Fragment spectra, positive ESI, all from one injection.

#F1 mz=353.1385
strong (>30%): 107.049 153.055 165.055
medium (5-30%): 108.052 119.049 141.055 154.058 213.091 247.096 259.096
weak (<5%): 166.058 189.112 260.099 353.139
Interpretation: C21H21O5+; most likely C21H20O5 as [M+H]+. No structure assigned. (p = 0.97). RT = 257 s.
Ranked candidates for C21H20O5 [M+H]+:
- 2,4-bis[(2-hydroxyphenyl)methyl]-5-methoxybenzene-1,3-diol, COc1cc(O)c(Cc2ccccc2O)c(O)c1Cc1ccccc1O 13%
- none of these 87%
Peaks:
- 107.049 = C7H7O+
- 119.049 = C8H7O+
- 141.055 = C7H9O3+
- 153.055 = C8H9O3+
- 165.055 = C9H9O3+ (C12H12O2 lost)
- 213.091 = C14H13O2+ (C7H8O3 lost)
- 247.096 = C14H15O4+ (C7H6O lost)
- 259.096 = C15H15O4+ (C6H6O lost)
- 353.139 = C21H21O5+ precursor

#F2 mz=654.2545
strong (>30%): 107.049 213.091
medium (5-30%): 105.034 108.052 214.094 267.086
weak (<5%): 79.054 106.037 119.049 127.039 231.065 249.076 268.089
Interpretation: Unknown. RT = 253 s

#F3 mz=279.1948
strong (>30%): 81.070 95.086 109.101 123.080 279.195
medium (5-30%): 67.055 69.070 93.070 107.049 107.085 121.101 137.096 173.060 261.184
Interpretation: Composition C17H27O3+; not identified further. (p = 0.99). RT = 280 s.
Peaks:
- 67.055 = C5H7+
- 69.070 = C5H9+
- 81.070 = C6H9+ (C11H18O3 lost)
- 93.070 = C7H9+ (C10H18O3 lost)
- 95.086 = C7H11+ (C10H16O3 lost)
- 107.049 = C7H7O+ (C10H20O2 lost)
- 107.085 = C8H11+ (C9H16O3 lost)
- 109.101 = C8H13+ (C9H14O3 lost)
- 121.101 = C9H13+ (C8H14O3 lost)
- 123.080 = C8H11O+ (C9H16O2 lost)
- 137.096 = C9H13O+ (C8H14O2 lost)
- 261.184 = C17H25O2+ (H2O lost)
- 279.195 = C17H27O3+ precursor

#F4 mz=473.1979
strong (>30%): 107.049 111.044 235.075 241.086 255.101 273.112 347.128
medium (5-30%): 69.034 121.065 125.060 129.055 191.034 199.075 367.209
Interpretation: Unassigned. RT = 267 s

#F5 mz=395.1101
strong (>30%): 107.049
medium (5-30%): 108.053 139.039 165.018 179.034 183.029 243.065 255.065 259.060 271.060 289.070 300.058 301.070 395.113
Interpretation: C22H19O7+; most likely C22H18O7 as [M+H]+. No structure assigned. Class: Diarylheptanoids. (p = 0.96). RT = 274 s.
Peaks:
- 107.049 = C7H7O+
- 139.039 = C7H7O3+
- 165.018 = C8H5O4+
- 179.034 = C9H7O4+
- 183.029 = C8H7O5+
- 243.065 = C14H11O4+ (C8H8O3 lost)
- 255.065 = C15H11O4+ (C7H8O3 lost)
- 259.060 = C14H11O5+ (C8H8O2 lost)
- 271.060 = C15H11O5+ (C7H8O2 lost)
- 289.070 = C15H13O6+ (C7H6O lost)
- 301.070 = C16H13O6+ (C6H6O lost)
- 395.113 = C22H19O7+ precursor

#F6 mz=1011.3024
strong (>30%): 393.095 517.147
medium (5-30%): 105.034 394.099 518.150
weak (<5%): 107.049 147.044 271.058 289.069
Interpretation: Unknown. RT = 263 s

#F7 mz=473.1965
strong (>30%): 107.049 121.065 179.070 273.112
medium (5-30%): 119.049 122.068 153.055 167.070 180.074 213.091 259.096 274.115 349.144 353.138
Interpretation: C29H29O6+; most likely C29H28O6 as [M+H]+. No structure assigned. Class: Diarylheptanoids. (p = 0.97). RT = 255 s.
Peaks:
- 107.049 = C7H7O+
- 119.049 = C8H7O+
- 121.065 = C8H9O+
- 153.055 = C8H9O3+
- 167.070 = C9H11O3+
- 179.070 = C10H11O3+
- 213.091 = C14H13O2+
- 259.096 = C15H15O4+
- 273.112 = C16H17O4+
- 349.144 = C22H21O4+ (C7H8O2 lost)
- 353.138 = C21H21O5+ (C8H8O lost)

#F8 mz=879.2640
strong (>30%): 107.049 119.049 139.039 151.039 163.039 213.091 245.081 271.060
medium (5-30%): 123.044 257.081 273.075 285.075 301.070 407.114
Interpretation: Not annotated. RT = 266 s

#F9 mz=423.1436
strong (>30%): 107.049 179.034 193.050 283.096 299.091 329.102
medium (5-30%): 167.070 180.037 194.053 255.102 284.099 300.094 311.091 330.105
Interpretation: C24H23O7+; most likely C24H22O7 as [M+H]+. No structure assigned. (p = 0.90). RT = 267 s.
Peaks:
- 107.049 = C7H7O+
- 167.070 = C9H11O3+
- 179.034 = C9H7O4+
- 193.050 = C10H9O4+
- 255.102 = C16H15O3+ (C8H8O4 lost)
- 283.096 = C17H15O4+ (C7H8O3 lost)
- 299.091 = C17H15O5+ (C7H8O2 lost)
- 311.091 = C18H15O5+ (C6H8O2 lost)
- 329.102 = C18H17O6+ (C6H6O lost)

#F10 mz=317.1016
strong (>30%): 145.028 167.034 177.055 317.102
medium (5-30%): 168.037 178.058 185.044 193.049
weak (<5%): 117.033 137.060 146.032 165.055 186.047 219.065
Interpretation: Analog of 2',3-Dihydroxy-4,4',6'-Trimethoxychalcone (COc1cc(O)c(C(=O)C=Cc2ccc(OC)c(O)c2)c(OC)c1); mass difference -14.0157, -CH2. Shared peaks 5, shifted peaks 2. Likely C17H16O6, observed as [M+H]+. Suggests one CH2 fewer (demethylated form or lower homolog). The scaffold is a hypothesis. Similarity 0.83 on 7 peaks. RT = 263 s.
Peaks:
- 117.033 = C8H5O+
- 137.060 = C8H9O2+ (C9H8O4 lost)
- 145.028 = C9H5O2+ (C8H12O4 lost)
- 167.034 = C8H7O4+ (C9H10O2 lost)
- 177.055 = C10H9O3+ (C7H8O3 lost)
- 317.102 = C17H17O6+ precursor

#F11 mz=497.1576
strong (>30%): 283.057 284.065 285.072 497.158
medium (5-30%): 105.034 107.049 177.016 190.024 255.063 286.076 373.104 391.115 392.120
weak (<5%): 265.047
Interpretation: No annotation. RT = 259 s

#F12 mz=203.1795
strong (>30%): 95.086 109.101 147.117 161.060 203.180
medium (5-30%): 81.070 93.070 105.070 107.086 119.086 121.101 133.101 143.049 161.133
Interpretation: Composition C15H23+; not identified further. (p = 1.00). RT = 282 s.
Peaks:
- 81.070 = C6H9+ (C9H14 lost)
- 93.070 = C7H9+ (C8H14 lost)
- 95.086 = C7H11+ (C8H12 lost)
- 105.070 = C8H9+ (C7H14 lost)
- 107.086 = C8H11+ (C7H12 lost)
- 109.101 = C8H13+ (C7H10 lost)
- 119.086 = C9H11+ (C6H12 lost)
- 121.101 = C9H13+ (C6H10 lost)
- 133.101 = C10H13+ (C5H10 lost)
- 147.117 = C11H15+ (C4H8 lost)
- 161.133 = C12H17+ (C3H6 lost)
- 203.180 = C15H23+ precursor

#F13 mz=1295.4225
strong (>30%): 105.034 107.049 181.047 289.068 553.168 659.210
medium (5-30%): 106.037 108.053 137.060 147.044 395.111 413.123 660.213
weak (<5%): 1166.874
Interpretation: No annotation. RT = 255 s

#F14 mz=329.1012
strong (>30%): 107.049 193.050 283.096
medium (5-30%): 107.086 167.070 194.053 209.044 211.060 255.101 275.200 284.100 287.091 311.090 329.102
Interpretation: Composition C18H17O6+; not identified further. (p = 0.99) Co-elutes with F9, which gives this ion as a fragment: possibly formed in the source. RT = 267 s.
Peaks:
- 107.049 = C7H7O+
- 107.086 = C8H11+
- 167.070 = C9H11O3+ (C9H6O3 lost)
- 193.050 = C10H9O4+ (C8H8O2 lost)
- 209.044 = C10H9O5+ (C8H8O lost)
- 211.060 = C10H11O5+ (C8H6O lost)
- 255.101 = C16H15O3+ (C2H2O3 lost)
- 283.096 = C17H15O4+ (CH2O2 lost)
- 287.091 = C16H15O5+ (C2H2O lost)
- 311.090 = C18H15O5+ (H2O lost)
- 329.102 = C18H17O6+ precursor

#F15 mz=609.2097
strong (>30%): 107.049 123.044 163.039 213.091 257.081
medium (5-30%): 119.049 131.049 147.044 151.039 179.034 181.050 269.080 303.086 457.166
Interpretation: C36H33O9+; most likely C36H32O9 as [M+H]+. No structure assigned. (p = 0.91). RT = 264 s.
Peaks:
- 107.049 = C7H7O+
- 119.049 = C8H7O+
- 123.044 = C7H7O2+
- 131.049 = C9H7O+
- 151.039 = C8H7O3+
- 163.039 = C9H7O3+
- 179.034 = C9H7O4+
- 181.050 = C9H9O4+
- 213.091 = C14H13O2+
- 257.081 = C15H13O4+
- 269.080 = C16H13O4+
- 303.086 = C16H15O6+
- 457.166 = C28H25O6+ (C8H8O3 lost)

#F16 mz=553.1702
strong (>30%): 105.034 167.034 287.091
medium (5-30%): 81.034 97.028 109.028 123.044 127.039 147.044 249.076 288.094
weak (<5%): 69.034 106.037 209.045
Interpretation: Composition C29H29O11+; not identified further. Class: Flavonoids. (p = 1.00). RT = 269 s.
Peaks:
- 81.034 = C5H5O+
- 97.028 = C5H5O2+
- 105.034 = C7H5O+
- 109.028 = C6H5O2+
- 123.044 = C7H7O2+
- 127.039 = C6H7O3+
- 167.034 = C8H7O4+
- 249.076 = C13H13O5+
- 287.091 = C16H15O5+

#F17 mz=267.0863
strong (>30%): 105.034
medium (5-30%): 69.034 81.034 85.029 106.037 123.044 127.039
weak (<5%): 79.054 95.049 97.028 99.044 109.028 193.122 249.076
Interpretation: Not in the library, but it fragments like 4,6-O-Benzylidene-D-glucopyranose (OC1OC2COC(c3ccccc3)OC2C(O)C1O) offset by -2.0157 = -H2. 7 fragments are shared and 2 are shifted. Likely C13H14O6, observed as [M+H]+. The link is tentative. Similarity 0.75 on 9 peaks. RT = 264 s.
Peaks:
- 69.034 = C4H5O+ (C9H10O5 lost)
- 79.054 = C6H7+ (C7H8O6 lost)
- 81.034 = C5H5O+ (C8H10O5 lost)
- 85.029 = C4H5O2+ (C9H10O4 lost)
- 97.028 = C5H5O2+ (C8H10O4 lost)
- 99.044 = C5H7O2+ (C8H8O4 lost)
- 105.034 = C7H5O+ (C6H10O5 lost)
- 127.039 = C6H7O3+ (C7H8O3 lost)
- 249.076 = C13H13O5+ (H2O lost)

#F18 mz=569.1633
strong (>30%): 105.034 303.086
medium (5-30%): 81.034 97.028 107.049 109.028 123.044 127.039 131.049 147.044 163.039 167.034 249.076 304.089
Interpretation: Composition C29H29O12+; not identified further. (p = 1.00). RT = 258 s.
Peaks:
- 81.034 = C5H5O+
- 97.028 = C5H5O2+
- 105.034 = C7H5O+
- 107.049 = C7H7O+
- 109.028 = C6H5O2+
- 123.044 = C7H7O2+
- 127.039 = C6H7O3+
- 131.049 = C9H7O+
- 163.039 = C9H7O3+
- 167.034 = C8H7O4+
- 249.076 = C13H13O5+
- 303.086 = C16H15O6+

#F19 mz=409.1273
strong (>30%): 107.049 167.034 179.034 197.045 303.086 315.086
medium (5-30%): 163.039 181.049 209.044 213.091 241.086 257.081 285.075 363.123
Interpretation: C23H21O7+; most likely C23H20O7 as [M+H]+. No structure assigned. Class: Diarylheptanoids. (p = 0.93). RT = 268 s.
Peaks:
- 107.049 = C7H7O+
- 163.039 = C9H7O3+
- 167.034 = C8H7O4+
- 179.034 = C9H7O4+
- 181.049 = C9H9O4+
- 197.045 = C9H9O5+
- 209.044 = C10H9O5+
- 213.091 = C14H13O2+ (C9H8O5 lost)
- 241.086 = C15H13O3+ (C8H8O4 lost)
- 257.081 = C15H13O4+ (C8H8O3 lost)
- 285.075 = C16H13O5+ (C7H8O2 lost)
- 303.086 = C16H15O6+ (C7H6O lost)
- 315.086 = C17H15O6+ (C6H6O lost)
- 363.123 = C22H19O5+ (CH2O2 lost)

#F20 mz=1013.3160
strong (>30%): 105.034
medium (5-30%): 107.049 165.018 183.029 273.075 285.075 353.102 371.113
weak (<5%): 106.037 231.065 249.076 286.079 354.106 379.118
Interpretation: Unassigned. RT = 271 s

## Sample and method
Source: Mus musculus
Mass spectrometer: Q Exactive
Preparation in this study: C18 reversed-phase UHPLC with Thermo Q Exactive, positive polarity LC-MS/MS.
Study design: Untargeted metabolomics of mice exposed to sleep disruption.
Treatment: sleep disruption (group not specified)
Strain: C57BL/6N
Method: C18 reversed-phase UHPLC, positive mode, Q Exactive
Title: ONR MouseStudy
